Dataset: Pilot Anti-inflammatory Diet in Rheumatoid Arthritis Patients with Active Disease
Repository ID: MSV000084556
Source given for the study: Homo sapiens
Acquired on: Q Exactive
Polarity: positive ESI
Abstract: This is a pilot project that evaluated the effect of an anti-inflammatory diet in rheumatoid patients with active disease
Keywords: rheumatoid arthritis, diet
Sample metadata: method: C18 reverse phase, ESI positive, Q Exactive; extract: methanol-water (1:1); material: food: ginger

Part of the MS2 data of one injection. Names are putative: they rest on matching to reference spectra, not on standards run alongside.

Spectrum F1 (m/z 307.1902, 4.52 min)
55.055: 7 C4H7+, 69.071: 100 C5H9+, 83.086: 4 C6H11+,
111.117: 20 C8H15+, 137.060: 13, 145.028: 36 C9H5O2+,
151.075: 14 C9H11O2+, 177.055: 82 C10H9O3+, 179.070: 5 C10H11O3+,
289.180: 7 C18H25O3+ loss of H2O, 307.193: 37 C18H27O4+ (precursor)
-> Composition C18H27O4+; not identified further. Estimated probability 0.98.

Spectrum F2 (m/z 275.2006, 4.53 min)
71.086: 21 C5H11+, 99.081: 16 C6H11O+, 151.075: 24 C9H11O2+,
177.091: 100 C11H13O2+ loss of C7H14, 191.107: 57 C12H15O2+ loss of C6H12, 205.122: 10 C13H17O2+ loss of C5H10,
275.200: 50 C18H27O2+ (precursor)
-> Composition C18H27O2+; not identified further. Estimated probability 0.99.

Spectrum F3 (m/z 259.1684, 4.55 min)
55.055: 5 C4H7+, 129.070: 2 C10H9+, 131.049: 3 C9H7O+,
137.060: 9, 143.049: 8 C10H7O+, 151.075: 3 C9H11O2+,
157.065: 7 C11H9O+, 163.075: 16 C10H11O2+ loss of C7H12, 171.080: 7 C12H11O+ loss of C5H12O,
175.076: 27 C11H11O2+ loss of C6H12, 176.083: 3 C11H12O2+•, 177.091: 5 C11H13O2+ loss of C6H10,
185.097: 6 C13H13O+ loss of C4H10O, 189.091: 26 C12H13O2+ loss of C5H10, 203.107: 12 C13H15O2+ loss of C4H8,
217.123: 4 C14H17O2+ loss of C3H6, 227.143: 7 C16H19O+ loss of CH4O, 259.168: 100 C17H23O2+ (precursor)
-> Neutral formula C17H26O4 ([M+H-2H2O]+); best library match 6-Gingerol, SMILES CCCCCC(O)CC(=O)CCc1ccc(O)c(OC)c1. No standard was run, so an isomer is possible. Compound class: Benzenoids / Phenols.

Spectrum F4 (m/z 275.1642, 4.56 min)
71.086: 100 C5H11+, 99.081: 81 C6H11O+, 151.075: 13 C9H11O2+,
177.091: 77 C11H13O2+ loss of C6H10O, 191.107: 30 C12H15O2+ loss of C5H8O, 205.122: 6 C13H17O2+ loss of C4H6O,
275.164: 8 C17H23O3+ (precursor)
-> Composition C17H23O3+; not identified further. Estimated probability 0.98.

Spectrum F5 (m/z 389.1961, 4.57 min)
71.086: 49 C5H11+, 99.081: 32 C6H11O+, 137.060: 21,
145.029: 7 C9H5O2+, 177.055: 19 C10H9O3+, 273.112: 6 C16H17O4+,
328.167: 15 C20H24O4+•, 371.185: 100 C22H27O5+ loss of H2O
-> Composition C22H29O6+; not identified further. Estimated probability 0.98.

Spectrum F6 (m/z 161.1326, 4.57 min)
69.071: 3 C5H9+ loss of C7H8, 81.071: 18 C6H9+ loss of C6H8, 91.055: 7 C7H7+ loss of C5H10,
93.070: 6 C7H9+ loss of C5H8, 105.070: 57 C8H9+ loss of C4H8, 119.086: 51 C9H11+ loss of C3H6,
133.101: 22 C10H13+ loss of C2H4, 161.133: 100 C12H17+ (precursor)
-> Composition C12H17+; not identified further. Estimated probability 0.99.

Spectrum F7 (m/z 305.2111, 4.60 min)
81.071: 21 C6H9+, 95.086: 30 C7H11+, 105.070: 10 C8H9+,
107.086: 14 C8H11+, 109.101: 21 C8H13+, 119.086: 12 C9H11+,
121.101: 12 C9H13+, 133.101: 10 C10H13+, 137.060: 17,
149.132: 14 C11H17+, 163.075: 10 C10H11O2+, 163.148: 14 C12H19+,
189.164: 28 C14H21+, 241.195: 11 C18H25+ loss of CH2O2 + H2O, 259.206: 11 C18H27O+ loss of CH2O2,
269.190: 10 C19H25O+ loss of 2 H2O, 287.201: 80 C19H27O2+ loss of H2O, 305.211: 100 C19H29O3+ (precursor)
-> Composition C19H29O3+; not identified further. Estimated probability 0.99.
Structure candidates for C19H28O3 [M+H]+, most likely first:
- 6% CC1(C)CCCC2(C)C(CC=C(C=O)C=O)C(C=O)CCC12
- 5% CC1=C2CCC(C)C(C)(CCC3=CC(=O)OC3O)C2CCC1
- 89% something else

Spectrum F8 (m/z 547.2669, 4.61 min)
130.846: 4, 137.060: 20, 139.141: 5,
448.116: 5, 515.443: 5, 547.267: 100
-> Not annotated.

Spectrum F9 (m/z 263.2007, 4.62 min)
69.071: 25 C5H9+, 93.070: 9 C7H9+, 95.086: 19 C7H11+,
97.065: 20 C6H9O+, 107.086: 21 C8H11+, 109.101: 14 C8H13+,
115.075: 20 C6H11O2+, 121.102: 21 C9H13+, 123.044: 100 C7H7O2+,
135.117: 13 C10H15+, 147.117: 12 C11H15+, 149.097: 8 C10H13O+,
149.133: 49 C11H17+, 163.148: 9 C12H19+, 167.107: 9 C10H15O2+ loss of C7H12,
193.123: 9 C12H17O2+ loss of C5H10, 207.138: 18 C13H19O2+ loss of C4H8, 263.201: 97 C17H27O2+ (precursor)
-> Composition C17H27O2+; not identified further. Estimated probability 0.99.

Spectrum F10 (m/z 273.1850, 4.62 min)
55.055: 7 C4H7+, 151.075: 15 C9H11O2+, 158.073: 4,
162.068: 3, 165.091: 4 C10H13O2+, 172.088: 3,
174.068: 8 C11H10O2+•, 175.075: 9 C11H11O2+ loss of C7H14, 176.083: 10 C11H12O2+•,
177.091: 28 C11H13O2+ loss of C7H12, 188.083: 5, 189.091: 57 C12H13O2+ loss of C6H12,
190.099: 13 C12H14O2+•, 191.107: 7 C12H15O2+ loss of C6H10, 203.107: 46 C13H15O2+ loss of C5H10,
217.122: 20 C14H17O2+ loss of C4H8, 231.138: 8 C15H19O2+ loss of C3H6, 273.185: 100 C18H25O2+ (precursor)
-> Composition C18H25O2+; not identified further. Estimated probability 1.00.

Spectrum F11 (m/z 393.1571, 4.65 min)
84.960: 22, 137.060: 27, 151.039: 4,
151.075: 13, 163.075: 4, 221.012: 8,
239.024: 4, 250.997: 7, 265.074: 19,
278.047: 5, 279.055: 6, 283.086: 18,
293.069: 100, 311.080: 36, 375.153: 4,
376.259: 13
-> Not annotated.

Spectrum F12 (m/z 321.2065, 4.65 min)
131.049: 15 C9H7O+, 137.060: 100, 145.065: 5 C10H9O+,
163.075: 47 C10H11O2+, 177.091: 13 C11H13O2+, 261.185: 7 C17H25O2+ loss of C2H4O2
-> Composition C19H29O4+; not identified further. Estimated probability 1.00.

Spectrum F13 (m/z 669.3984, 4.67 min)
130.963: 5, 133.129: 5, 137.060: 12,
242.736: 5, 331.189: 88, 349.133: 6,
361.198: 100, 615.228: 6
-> Unknown.

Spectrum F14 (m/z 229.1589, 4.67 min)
133.065: 18 C9H9O+ loss of C7H12, 145.065: 22 C10H9O+ loss of C6H12, 145.101: 4 C11H13+ loss of C5H8O,
147.081: 7 C10H11O+ loss of C6H10, 159.081: 18 C11H11O+ loss of C5H10, 173.096: 100 C12H13O+ loss of C4H8,
187.112: 33 C13H15O+ loss of C3H6, 229.159: 66 C16H21O+ (precursor)
-> Composition C16H21O+; not identified further. Estimated probability 0.99.

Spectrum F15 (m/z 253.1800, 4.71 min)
69.071: 64 C5H9+, 93.070: 58 C7H9+, 95.086: 80 C7H11+,
105.070: 34 C8H9+, 107.086: 46 C8H11+, 119.086: 79 C9H11+,
133.101: 53 C10H13+, 135.117: 40 C10H15+, 137.096: 31 C9H13O+,
139.075: 41 C8H11O2+, 159.117: 36 C12H15+ loss of C3H10O3, 175.148: 80 C13H19+ loss of C2H6O3,
177.128: 36 C12H17O+ loss of C3H8O2, 179.107: 42 C11H15O2+ loss of C4H10O, 193.159: 78 C13H21O+ loss of C2H4O2,
217.159: 29 C15H21O+ loss of 2 H2O, 235.169: 75 C15H23O2+ loss of H2O, 253.180: 100 C15H25O3+ (precursor)
-> C15H25O3+; most likely C15H24O3 as [M+H]+. No structure assigned. Estimated probability 0.80.

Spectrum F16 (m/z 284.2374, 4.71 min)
69.070: 1 C5H9+, 81.070: 1 C6H9+, 109.102: 1 C8H13+,
144.081: 1 C10H10N+, 145.089: 5 C10H11N+•, 146.096: 18 C10H12N+,
147.104: 13 C10H13N+•, 148.112: 2 C10H14N+, 158.097: 4 C11H12N+,
159.105: 3 C11H13N+•, 160.112: 1 C11H14N+, 172.112: 1 C12H14N+,
200.143: 4 C14H18N+ loss of C6H12, 214.159: 6 C15H20N+ loss of C5H10, 215.167: 14 C15H21N+•,
216.175: 6 C15H22N+ loss of C5H8, 228.175: 2 C16H22N+ loss of C4H8, 284.237: 100 C20H30N+ (precursor)
-> Composition C20H30N+; not identified further. Estimated probability 0.96.

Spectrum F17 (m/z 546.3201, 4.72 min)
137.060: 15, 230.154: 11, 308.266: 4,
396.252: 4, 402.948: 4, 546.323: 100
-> No confident match or formula.

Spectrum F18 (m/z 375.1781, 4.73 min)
109.101: 2 C8H13+, 131.049: 3 C9H7O+, 137.060: 39,
145.065: 2 C10H9O+, 159.042: 5 C8H8NaO2+, 163.075: 26 C10H11O2+,
177.091: 4 C11H13O2+, 201.128: 2 C14H17O+, 233.154: 10 C15H21O2+,
255.135: 3 C15H20NaO2+, 315.157: 10 C17H24NaO4+ loss of C2H4O2, 375.177: 100 C19H28NaO6+ (precursor)
-> C19H28NaO6+; most likely C19H28O6 as [M+Na]+. No structure assigned. Likely class: Phenols. Another ion of the same compound would help confirm this. Estimated probability 0.92.

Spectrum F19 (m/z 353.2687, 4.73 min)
67.055: 42 C5H7+, 81.070: 59 C6H9+, 93.070: 30 C7H9+,
95.086: 45 C7H11+, 107.050: 18 C7H7O+, 107.086: 30 C8H11+,
109.102: 30 C8H13+, 121.101: 32 C9H13+, 123.117: 22 C9H15+,
131.086: 17 C10H11+, 135.117: 32 C10H15+, 149.132: 23 C11H17+,
159.117: 18 C12H15+, 163.148: 18 C12H19+, 173.133: 20 C13H17+,
243.210: 23 C18H27+, 261.221: 100 C18H29O+ loss of C3H8O3, 353.268: 34 C21H37O4+ (precursor)
-> Lipid MG 18:3 (C21H36O4, [M+H]+); chains and positions are not fixed. Estimated probability 0.93.

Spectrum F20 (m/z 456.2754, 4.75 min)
69.071: 12 C5H9+, 71.086: 11 C5H11+, 99.081: 10 C6H11O+,
137.060: 59, 138.064: 6, 140.071: 8 C7H10NO2+,
152.070: 5 C8H10NO2+, 153.055: 6 C8H9O3+, 163.076: 17 C10H11O2+,
168.102: 7 C9H14NO2+, 192.138: 10 C12H18NO+, 202.123: 12 C13H16NO+,
220.133: 29 C13H18NO2+, 238.144: 100 C13H20NO3+, 302.212: 7 C19H28NO2+,
370.202: 20 C22H28NO4+ loss of C5H10O, 438.264: 31 C27H36NO4+ loss of H2O, 456.270: 8 C27H38NO5+ (precursor)
-> Ion formula probably C27H38NO5+. Estimated probability 0.76.

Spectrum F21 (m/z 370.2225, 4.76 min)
131.049: 8 C9H7O+, 137.060: 100, 163.075: 67 C10H11O2+,
177.091: 11 C11H13O2+, 201.127: 6 C14H17O+, 233.154: 32 C15H21O2+,
293.175: 8 C17H25O4+ loss of C2H7NO2
-> Composition C19H32NO6+; not identified further. Likely class: Phenols. Estimated probability 1.00.

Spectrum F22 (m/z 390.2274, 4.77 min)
137.060: 11, 140.107: 9 C8H14NO+, 145.028: 22 C9H5O2+,
173.096: 15 C12H13O+, 177.055: 100 C10H9O3+, 194.154: 19 C12H20NO+,
205.122: 13 C13H17O2+, 240.160: 12 C13H22NO3+, 344.223: 6 C21H30NO3+ loss of CH2O2,
390.227: 69 C22H32NO5+ (precursor)
-> Composition C22H32NO5+; not identified further. Likely class: Cinnamic acids and derivatives. Estimated probability 0.95.

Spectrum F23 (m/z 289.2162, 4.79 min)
117.070: 4 C9H9+, 131.049: 24 C9H7O+, 137.060: 31,
145.065: 20 C10H9O+, 159.081: 6 C11H11O+, 163.075: 100 C10H11O2+,
173.096: 5 C12H13O+, 177.091: 72 C11H13O2+, 191.107: 13 C12H15O2+ loss of C7H14,
289.216: 51 C19H29O2+ (precursor)
-> Composition C19H29O2+; not identified further. Estimated probability 1.00.

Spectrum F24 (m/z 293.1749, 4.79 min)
131.049: 17 C9H7O+, 137.060: 100, 145.065: 5 C10H9O+,
163.075: 52 C10H11O2+, 177.091: 9 C11H13O2+, 233.154: 10 C15H21O2+ loss of C2H4O2
-> Composition C17H25O4+; not identified further. Estimated probability 1.00.

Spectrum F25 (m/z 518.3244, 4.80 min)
60.082: 6 C3H10N+, 86.097: 21 C5H12N+, 104.107: 88 C5H14NO+,
125.000: 7 C2H6O4P+, 184.073: 100 C5H15NO4P+, 500.313: 5 C26H47NO6P+ loss of H2O,
518.324: 12 C26H49NO7P+ (precursor)
-> Fragments are those of a lysophosphatidylcholine. Mass fits LPC 18:3, C26H48NO7P, as [M+H]+. The chain is known only by its carbons and double bonds.

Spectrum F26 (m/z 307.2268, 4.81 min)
57.071: 8 C4H9+, 81.071: 8 C6H9+, 93.070: 5 C7H9+,
95.086: 12 C7H11+, 107.086: 6 C8H11+, 109.102: 8 C8H13+,
119.086: 7 C9H11+, 131.049: 46 C9H7O+, 133.065: 5 C9H9O+,
137.060: 100, 145.065: 7 C10H9O+, 151.076: 10 C9H11O2+,
163.075: 45 C10H11O2+, 177.091: 12 C11H13O2+, 183.174: 10 C12H23O+,
271.205: 12 C19H27O+ loss of 2 H2O, 289.216: 20 C19H29O2+ loss of H2O, 307.227: 41 C19H31O3+ (precursor)
-> Composition C19H31O3+; not identified further. Estimated probability 0.99.

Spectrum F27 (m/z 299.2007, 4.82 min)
69.071: 100 C5H9+, 81.071: 11 C6H9+, 95.086: 16 C7H11+,
105.070: 26 C8H9+, 107.086: 33 C8H11+, 111.081: 15 C7H11O+,
119.086: 19 C9H11+, 131.086: 11 C10H11+, 133.065: 26 C9H9O+,
135.081: 98 C9H11O+, 137.133: 11 C10H17+, 145.101: 10 C11H13+,
147.080: 25 C10H11O+, 157.101: 11 C12H13+, 159.117: 16 C12H15+,
202.135: 14 C14H18O+•, 231.138: 11 C15H19O2+ loss of C5H8, 299.200: 69 C20H27O2+ (precursor)
-> Composition C20H27O2+; not identified further. Estimated probability 0.99.

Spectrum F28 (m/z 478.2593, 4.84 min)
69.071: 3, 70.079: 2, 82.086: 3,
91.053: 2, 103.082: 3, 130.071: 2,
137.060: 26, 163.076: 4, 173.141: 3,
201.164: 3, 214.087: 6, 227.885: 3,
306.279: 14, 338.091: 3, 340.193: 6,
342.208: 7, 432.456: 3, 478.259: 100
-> Unassigned.

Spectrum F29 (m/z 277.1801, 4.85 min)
55.055: 5 C4H7+, 79.055: 5 C6H7+, 83.086: 6 C6H11+,
93.071: 7 C7H9+, 107.086: 5 C8H11+, 117.070: 5 C9H9+,
121.102: 5 C9H13+, 123.117: 4 C9H15+, 131.049: 6 C9H7O+,
135.117: 5 C10H15+, 137.060: 100, 145.065: 40 C10H9O+,
149.133: 4 C11H17+, 162.067: 9, 163.075: 4 C10H11O2+,
177.091: 99 C11H13O2+, 259.169: 5 C17H23O2+ loss of H2O, 277.179: 10 C17H25O3+ (precursor)
-> Composition C17H25O3+; not identified further. Estimated probability 1.00.
